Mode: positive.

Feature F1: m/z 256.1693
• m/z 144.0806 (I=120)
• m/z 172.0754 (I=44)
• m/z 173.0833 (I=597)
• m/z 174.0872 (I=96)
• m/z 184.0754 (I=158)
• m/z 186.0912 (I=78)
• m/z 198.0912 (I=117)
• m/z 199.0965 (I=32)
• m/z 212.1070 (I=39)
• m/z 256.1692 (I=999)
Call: The ion is C17H22NO+. Class: Quinolines and derivatives. Estimated probability 1.00. Retention 551 s.
Peak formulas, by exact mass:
144.0806 C10H10N+ loss of C7H12O
172.0754 C11H10NO+ loss of C6H12
173.0833 C11H11NO+•
184.0754 C12H10NO+ loss of C5H12
186.0912 C12H12NO+ loss of C5H10
198.0912 C13H12NO+ loss of C4H10
212.1070 C14H14NO+ loss of C3H8
256.1692 C17H22NO+ precursor

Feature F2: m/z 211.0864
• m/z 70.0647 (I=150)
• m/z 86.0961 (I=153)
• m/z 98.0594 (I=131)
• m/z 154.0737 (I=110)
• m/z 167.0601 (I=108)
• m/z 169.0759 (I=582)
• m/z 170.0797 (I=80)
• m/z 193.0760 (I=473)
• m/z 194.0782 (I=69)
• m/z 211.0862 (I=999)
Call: Level 3: C13H10N2O | [M+H]+ | 1-acetyl beta carboline or isomer | CC(=O)c1nccc2c1[nH]c1ccccc12. Compound class: Harmala alkaloids. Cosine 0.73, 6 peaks. Retention 472 s.
Peak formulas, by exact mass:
167.0601 C11H7N2+ loss of C2H4O
169.0759 C11H9N2+ loss of C2H2O
193.0760 C13H9N2+ loss of H2O
211.0862 C13H11N2O+ precursor

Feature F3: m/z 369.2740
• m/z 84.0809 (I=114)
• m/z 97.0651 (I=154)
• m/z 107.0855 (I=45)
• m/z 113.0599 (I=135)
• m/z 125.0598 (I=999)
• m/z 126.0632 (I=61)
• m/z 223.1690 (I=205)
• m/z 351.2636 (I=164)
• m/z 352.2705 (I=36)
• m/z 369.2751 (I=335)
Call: Likely formula C20H36N2O4 ([M+H]+, ion C20H37N2O4+). Estimated probability 0.77. Retention 511 s.
Peak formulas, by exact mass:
84.0809 C5H10N+
97.0651 C6H9O+
107.0855 C8H11+
113.0599 C6H9O2+
125.0598 C7H9O2+
223.1690 C14H23O2+ loss of C6H14N2O2
351.2636 C20H35N2O3+ loss of H2O
369.2751 C20H37N2O4+ precursor

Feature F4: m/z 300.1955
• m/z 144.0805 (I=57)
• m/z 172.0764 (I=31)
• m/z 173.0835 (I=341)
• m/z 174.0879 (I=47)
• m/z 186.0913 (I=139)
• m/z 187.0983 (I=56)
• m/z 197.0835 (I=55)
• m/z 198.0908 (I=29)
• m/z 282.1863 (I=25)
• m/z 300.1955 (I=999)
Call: Likely formula C19H25NO2 ([M+H]+, ion C19H26NO2+). Class: Quinolines and derivatives. Estimated probability 0.99. Retention 544 s.
Candidates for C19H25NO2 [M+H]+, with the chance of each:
1-hydroxy-3-methyl-2-[(E)-non-2-enyl]quinolin-4-one, CCCCCCC=CCc1c(C)c(=O)c2ccccc2n1O, p=30%
2-[(E)-1-hydroxynon-2-enyl]-3-methyl-1H-quinolin-4-one, CCCCCCC=CC(O)c1[nH]c2ccccc2c(=O)c1C, p=5%
CCCCCCC(=O)CCc1[nH]c2ccccc2c(=O)c1C (in silico), p=3%
none of these, p=62%
Peak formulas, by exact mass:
144.0805 C10H10N+ loss of C9H16O2
172.0764 C11H10NO+ loss of C8H16O
173.0835 C11H11NO+•
186.0913 C12H12NO+ loss of C7H14O
187.0983 C12H13NO+•
197.0835 C13H11NO+•
198.0908 C13H12NO+ loss of C6H14O
282.1863 C19H24NO+ loss of H2O
300.1955 C19H26NO2+ precursor

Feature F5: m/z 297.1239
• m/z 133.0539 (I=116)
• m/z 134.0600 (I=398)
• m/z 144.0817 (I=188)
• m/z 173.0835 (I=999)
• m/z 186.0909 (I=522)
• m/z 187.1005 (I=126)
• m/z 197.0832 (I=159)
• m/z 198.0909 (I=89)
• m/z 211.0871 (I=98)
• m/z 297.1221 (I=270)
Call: Best formula C17H16N2O3 as [M+H]+; not identified further. Retention 548 s.
Peak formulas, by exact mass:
134.0600 C8H8NO+ loss of C9H9NO2
144.0817 C10H10N+ loss of C7H7NO3
173.0835 C11H11NO+•
186.0909 C12H12NO+ loss of C5H5NO2
187.1005 C12H13NO+•
197.0832 C13H11NO+•
198.0909 C13H12NO+ loss of C4H5NO2
211.0871 C13H11N2O+ loss of C4H6O2
297.1221 C17H17N2O3+ precursor

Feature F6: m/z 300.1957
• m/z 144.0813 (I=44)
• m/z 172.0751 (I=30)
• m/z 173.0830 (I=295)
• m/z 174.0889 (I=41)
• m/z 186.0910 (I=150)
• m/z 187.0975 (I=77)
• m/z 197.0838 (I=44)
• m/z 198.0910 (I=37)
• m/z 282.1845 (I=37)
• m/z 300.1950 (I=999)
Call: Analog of HMHQ (CCCCCCCc1nc2ccccc2c(O)c1C); mass difference +42.0106, +C2H2O. (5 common, 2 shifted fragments) Likely C19H25NO2, observed as [M+H]+. Treat the relationship as a lead only. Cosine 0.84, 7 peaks. Retention 542 s.
Peak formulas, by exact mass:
144.0813 C10H10N+ loss of C9H16O2
172.0751 C11H10NO+ loss of C8H16O
173.0830 C11H11NO+•
186.0910 C12H12NO+ loss of C7H14O
300.1950 C19H26NO2+ precursor

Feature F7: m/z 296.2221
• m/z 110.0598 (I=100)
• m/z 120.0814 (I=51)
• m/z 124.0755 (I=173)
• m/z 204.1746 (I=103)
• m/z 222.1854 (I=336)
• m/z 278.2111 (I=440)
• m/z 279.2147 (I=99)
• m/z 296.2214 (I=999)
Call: Tentative composition C17H30NO3+. Estimated probability 0.59. Retention 499 s.
Peak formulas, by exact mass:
110.0598 C6H8NO+ loss of C11H22O2
120.0814 C8H10N+ loss of C9H20O3
124.0755 C7H10NO+ loss of C10H20O2
204.1746 C14H22N+ loss of C3H8O3
222.1854 C14H24NO+ loss of C3H6O2
278.2111 C17H28NO2+ loss of H2O
296.2214 C17H30NO3+ precursor

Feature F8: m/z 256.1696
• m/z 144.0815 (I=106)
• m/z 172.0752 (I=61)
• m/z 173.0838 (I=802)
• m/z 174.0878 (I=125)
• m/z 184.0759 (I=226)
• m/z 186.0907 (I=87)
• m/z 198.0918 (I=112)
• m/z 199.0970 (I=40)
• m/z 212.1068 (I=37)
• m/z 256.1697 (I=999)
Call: The ion is C17H22NO+. Class: Quinolines and derivatives. Estimated probability 1.00. Retention 550 s.
Peak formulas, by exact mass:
144.0815 C10H10N+ loss of C7H12O
172.0752 C11H10NO+ loss of C6H12
173.0838 C11H11NO+•
184.0759 C12H10NO+ loss of C5H12
186.0907 C12H12NO+ loss of C5H10
198.0918 C13H12NO+ loss of C4H10
212.1068 C14H14NO+ loss of C3H8
256.1697 C17H22NO+ precursor

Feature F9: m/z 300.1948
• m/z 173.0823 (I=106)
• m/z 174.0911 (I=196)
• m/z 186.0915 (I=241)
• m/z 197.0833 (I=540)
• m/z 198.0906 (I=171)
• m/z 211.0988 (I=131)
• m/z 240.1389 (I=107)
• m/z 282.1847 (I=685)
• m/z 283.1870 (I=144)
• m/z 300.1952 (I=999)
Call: Likely formula C19H25NO2 ([M+H]+, ion C19H26NO2+). Class: Quinolines and derivatives. Estimated probability 0.98. Retention 518 s.
Candidates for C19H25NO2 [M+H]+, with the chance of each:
2-[(E)-1-hydroxynon-2-enyl]-3-methyl-1H-quinolin-4-one, CCCCCCC=CC(O)c1[nH]c2ccccc2c(=O)c1C, p=33%
none of these, p=67%
Peak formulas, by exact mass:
174.0911 C11H12NO+ loss of C8H14O
186.0915 C12H12NO+ loss of C7H14O
197.0833 C13H11NO+•
198.0906 C13H12NO+ loss of C6H14O
211.0988 C14H13NO+•
240.1389 C16H18NO+ loss of C3H8O
282.1847 C19H24NO+ loss of H2O
300.1952 C19H26NO2+ precursor

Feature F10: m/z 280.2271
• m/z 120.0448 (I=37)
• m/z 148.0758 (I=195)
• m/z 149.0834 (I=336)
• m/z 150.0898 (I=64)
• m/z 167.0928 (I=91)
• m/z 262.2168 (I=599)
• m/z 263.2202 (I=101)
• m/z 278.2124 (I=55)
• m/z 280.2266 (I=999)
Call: Likely formula C17H29NO2 ([M+H]+, ion C17H30NO2+). Estimated probability 0.88. Retention 501 s.
Peak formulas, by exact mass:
120.0448 C7H6NO+ loss of C10H24O
148.0758 C9H10NO+ loss of C8H20O
149.0834 C9H11NO+•
262.2168 C17H28NO+ loss of H2O
280.2266 C17H30NO2+ precursor

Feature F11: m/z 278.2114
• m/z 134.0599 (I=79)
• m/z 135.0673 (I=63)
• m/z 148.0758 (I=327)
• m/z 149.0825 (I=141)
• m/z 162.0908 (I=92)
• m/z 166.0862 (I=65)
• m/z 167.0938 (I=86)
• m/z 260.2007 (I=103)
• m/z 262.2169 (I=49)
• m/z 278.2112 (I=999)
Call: The ion is C17H28NO2+. Estimated probability 1.00. Retention 508 s.
Peak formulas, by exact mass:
134.0599 C8H8NO+ loss of C9H20O
135.0673 C8H9NO+•
148.0758 C9H10NO+ loss of C8H18O
162.0908 C10H12NO+ loss of C7H16O
166.0862 C9H12NO2+ loss of C8H16
167.0938 C9H13NO2+•
260.2007 C17H26NO+ loss of H2O
278.2112 C17H28NO2+ precursor

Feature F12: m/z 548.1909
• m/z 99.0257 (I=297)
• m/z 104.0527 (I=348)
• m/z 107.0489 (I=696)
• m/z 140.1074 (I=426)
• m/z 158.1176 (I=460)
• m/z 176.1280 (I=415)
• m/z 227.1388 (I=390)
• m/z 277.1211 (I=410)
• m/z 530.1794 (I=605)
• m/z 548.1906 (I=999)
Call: Likely formula C23H37N3O6S3 ([M+H]+, ion C23H38N3O6S3+). Class: Peptidomimetics. Estimated probability 0.98. Retention 493 s.
Peak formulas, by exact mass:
99.0257 C5H7S+
104.0527 C4H10NS+
107.0489 C7H7O+
140.1074 C8H14NO+
158.1176 C8H16NO2+
176.1280 C8H18NO3+
227.1388 C11H19N2O3+
530.1794 C23H36N3O5S3+ loss of H2O
548.1906 C23H38N3O6S3+ precursor

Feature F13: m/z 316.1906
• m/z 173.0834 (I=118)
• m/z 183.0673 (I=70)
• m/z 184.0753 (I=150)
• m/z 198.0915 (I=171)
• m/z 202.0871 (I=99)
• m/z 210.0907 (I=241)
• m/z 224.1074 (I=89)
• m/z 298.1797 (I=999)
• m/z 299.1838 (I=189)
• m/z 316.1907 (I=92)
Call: Likely formula C19H25NO3 ([M+H]+, ion C19H26NO3+). Estimated probability 0.91. Retention 490 s.
Peak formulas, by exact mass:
173.0834 C11H11NO+•
184.0753 C12H10NO+ loss of C7H16O2
198.0915 C13H12NO+ loss of C6H14O2
202.0871 C12H12NO2+ loss of C7H14O
298.1797 C19H24NO2+ loss of H2O
316.1907 C19H26NO3+ precursor

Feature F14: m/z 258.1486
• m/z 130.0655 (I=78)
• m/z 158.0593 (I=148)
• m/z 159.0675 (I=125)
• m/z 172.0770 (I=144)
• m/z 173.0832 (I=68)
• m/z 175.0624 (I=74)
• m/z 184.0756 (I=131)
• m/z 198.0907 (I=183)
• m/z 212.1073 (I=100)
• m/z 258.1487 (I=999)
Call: Formula C16H19NO2 ([M+H]+), rings plus double bonds: 8. No structure assigned. Retention 507 s.
Peak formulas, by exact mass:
130.0655 C9H8N+ loss of C7H12O2
158.0593 C10H8NO+ loss of C6H12O
159.0675 C10H9NO+•
172.0770 C11H10NO+ loss of C5H10O
175.0624 C10H9NO2+•
184.0756 C12H10NO+ loss of C4H10O
198.0907 C13H12NO+ loss of C3H8O
212.1073 C14H14NO+ loss of C2H6O
258.1487 C16H20NO2+ precursor

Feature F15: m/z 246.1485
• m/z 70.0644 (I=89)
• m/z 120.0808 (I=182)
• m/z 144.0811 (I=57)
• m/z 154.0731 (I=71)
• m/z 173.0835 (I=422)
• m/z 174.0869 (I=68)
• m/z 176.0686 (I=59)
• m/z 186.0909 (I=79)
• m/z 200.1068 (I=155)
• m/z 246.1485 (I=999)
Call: Likely formula C15H19NO2 ([M+H]+, ion C15H20NO2+). Class: Quinolines and derivatives. Estimated probability 0.96. Retention 484 s.
Peak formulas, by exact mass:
70.0644 C4H8N+ loss of C11H12O2
120.0808 C8H10N+ loss of C7H10O2
144.0811 C10H10N+ loss of C5H10O2
173.0835 C11H11NO+•
186.0909 C12H12NO+ loss of C3H8O
200.1068 C13H14NO+ loss of C2H6O
246.1485 C15H20NO2+ precursor

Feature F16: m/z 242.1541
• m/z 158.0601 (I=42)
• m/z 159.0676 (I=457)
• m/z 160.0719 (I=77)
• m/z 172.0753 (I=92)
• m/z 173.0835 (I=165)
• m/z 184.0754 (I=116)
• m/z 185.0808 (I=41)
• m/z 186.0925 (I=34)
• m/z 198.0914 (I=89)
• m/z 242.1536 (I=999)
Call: The ion is C16H20NO+. Class: Quinolines and derivatives. Estimated probability 1.00. Retention 497 s.
Peak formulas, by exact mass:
158.0601 C10H8NO+ loss of C6H12
159.0676 C10H9NO+•
172.0753 C11H10NO+ loss of C5H10
173.0835 C11H11NO+•
184.0754 C12H10NO+ loss of C4H10
186.0925 C12H12NO+ loss of C4H8
198.0914 C13H12NO+ loss of C3H8
242.1536 C16H20NO+ precursor

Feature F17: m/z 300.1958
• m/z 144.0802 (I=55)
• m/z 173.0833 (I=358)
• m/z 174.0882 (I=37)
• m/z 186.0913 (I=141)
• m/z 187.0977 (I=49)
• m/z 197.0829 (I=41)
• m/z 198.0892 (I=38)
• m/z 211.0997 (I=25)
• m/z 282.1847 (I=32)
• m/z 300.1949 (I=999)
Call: Likely formula C19H25NO2 ([M+H]+, ion C19H26NO2+). Class: Quinolines and derivatives. Estimated probability 1.00. Retention 543 s.
Candidates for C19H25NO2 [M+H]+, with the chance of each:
1-hydroxy-3-methyl-2-[(E)-non-2-enyl]quinolin-4-one, CCCCCCC=CCc1c(C)c(=O)c2ccccc2n1O, p=30%
2-[(E)-1-hydroxynon-2-enyl]-3-methyl-1H-quinolin-4-one, CCCCCCC=CC(O)c1[nH]c2ccccc2c(=O)c1C, p=5%
CCCCCCC(=O)CCc1[nH]c2ccccc2c(=O)c1C (in silico), p=3%
none of these, p=62%
Peak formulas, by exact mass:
144.0802 C10H10N+ loss of C9H16O2
173.0833 C11H11NO+•
186.0913 C12H12NO+ loss of C7H14O
197.0829 C13H11NO+•
282.1847 C19H24NO+ loss of H2O
300.1949 C19H26NO2+ precursor

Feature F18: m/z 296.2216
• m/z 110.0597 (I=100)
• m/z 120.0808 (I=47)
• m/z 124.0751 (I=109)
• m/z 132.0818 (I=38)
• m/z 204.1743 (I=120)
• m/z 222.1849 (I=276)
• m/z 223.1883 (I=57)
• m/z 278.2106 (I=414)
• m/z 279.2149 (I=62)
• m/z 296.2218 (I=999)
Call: The ion is C17H30NO3+. Estimated probability 0.99. Retention 500 s.
Peak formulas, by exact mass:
110.0597 C6H8NO+ loss of C11H22O2
120.0808 C8H10N+ loss of C9H20O3
124.0751 C7H10NO+ loss of C10H20O2
132.0818 C9H10N+ loss of C8H20O3
204.1743 C14H22N+ loss of C3H8O3
222.1849 C14H24NO+ loss of C3H6O2
278.2106 C17H28NO2+ loss of H2O
296.2218 C17H30NO3+ precursor

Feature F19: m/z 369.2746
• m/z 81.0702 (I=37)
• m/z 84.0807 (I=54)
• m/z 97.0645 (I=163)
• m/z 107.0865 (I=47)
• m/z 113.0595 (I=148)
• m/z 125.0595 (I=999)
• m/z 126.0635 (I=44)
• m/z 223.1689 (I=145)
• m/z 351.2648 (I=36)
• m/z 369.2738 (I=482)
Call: Likely formula C20H36N2O4 ([M+H]+, ion C20H37N2O4+). Estimated probability 0.77. Retention 496 s.
Peak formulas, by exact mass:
84.0807 C5H10N+
97.0645 C6H9O+
107.0865 C8H11+
113.0595 C6H9O2+
125.0595 C7H9O2+
223.1689 C14H23O2+ loss of C6H14N2O2
369.2738 C20H37N2O4+ precursor

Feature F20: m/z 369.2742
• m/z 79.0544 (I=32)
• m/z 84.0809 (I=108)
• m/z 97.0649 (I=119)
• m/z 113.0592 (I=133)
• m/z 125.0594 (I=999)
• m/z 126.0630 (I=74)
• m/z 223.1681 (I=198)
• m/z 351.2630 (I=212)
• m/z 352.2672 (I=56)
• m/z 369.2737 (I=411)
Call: Likely formula C20H36N2O4 ([M+H]+, ion C20H37N2O4+). Estimated probability 0.77. Retention 510 s.
Peak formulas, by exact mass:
84.0809 C5H10N+
97.0649 C6H9O+
113.0592 C6H9O2+
125.0594 C7H9O2+
351.2630 C20H35N2O3+ loss of H2O
369.2737 C20H37N2O4+ precursor

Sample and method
Species: Burkholderia thailandensis
Instrument: impact II
Run details: material: bacterial culture extract
Keywords: microbeMAAST, Burkholderia, Virbrio
Accession: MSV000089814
